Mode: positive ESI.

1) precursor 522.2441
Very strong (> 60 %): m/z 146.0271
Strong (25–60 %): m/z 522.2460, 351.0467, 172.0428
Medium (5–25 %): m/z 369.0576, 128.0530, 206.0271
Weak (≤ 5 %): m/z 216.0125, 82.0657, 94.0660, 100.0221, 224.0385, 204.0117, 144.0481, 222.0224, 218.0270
Unassigned. Observed at 925 s.

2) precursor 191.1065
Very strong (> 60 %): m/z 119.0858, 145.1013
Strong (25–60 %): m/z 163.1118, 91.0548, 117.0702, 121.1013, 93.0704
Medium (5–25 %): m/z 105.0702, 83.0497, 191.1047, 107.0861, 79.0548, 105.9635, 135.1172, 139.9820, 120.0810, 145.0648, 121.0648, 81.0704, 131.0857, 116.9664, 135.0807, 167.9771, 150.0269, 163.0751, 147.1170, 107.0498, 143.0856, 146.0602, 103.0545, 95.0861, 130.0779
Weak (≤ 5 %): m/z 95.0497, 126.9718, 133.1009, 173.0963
Level 4: C12H15O2+. Observed at 947 s.
Peaks: 173.0963 C12H13O+ (H2O lost); 163.1118 C11H15O+ (CO lost); 163.0751 C10H11O2+ (C2H4 lost); 147.1170 C11H15+ (CO2 lost); 145.1013 C11H13+ (CH2O2 lost); 145.0648 C10H9O+ (C2H6O lost); 143.0856 C11H11+ (CH4O2 lost); 135.1172 C10H15+ (C2O2 lost); 135.0807 C9H11O+ (C3H4O lost); 133.1009 C10H13+ (C2H2O2 lost); 131.0857 C10H11+ (C2H4O2 lost); 121.1013 C9H13+ (C3H2O2 lost); 121.0648 C8H9O+ (C4H6O lost); 119.0858 C9H11+ (C3H4O2 lost); 117.0702 C9H9+ (C3H6O2 lost); 107.0861 C8H11+ (C4H4O2 lost); 107.0498 C7H7O+ (C5H8O lost); 105.0702 C8H9+ (C4H6O2 lost); 103.0545 C8H7+ (C4H8O2 lost); 95.0861 C7H11+ (C5H4O2 lost); 95.0497 C6H7O+ (C6H8O lost); 93.0704 C7H9+ (C5H6O2 lost); 91.0548 C7H7+; 83.0497 C5H7O+; 81.0704 C6H9+; 79.0548 C6H7+

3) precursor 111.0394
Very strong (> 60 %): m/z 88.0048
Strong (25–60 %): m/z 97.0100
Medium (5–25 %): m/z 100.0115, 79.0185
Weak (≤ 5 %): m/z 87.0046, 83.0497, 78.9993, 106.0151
Unknown. Observed at 943 s.

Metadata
Species: Streptomyces scabies
Instrument: Q Exactive
Medium: YMS
Extract: methanol
Genotype: knockout
Data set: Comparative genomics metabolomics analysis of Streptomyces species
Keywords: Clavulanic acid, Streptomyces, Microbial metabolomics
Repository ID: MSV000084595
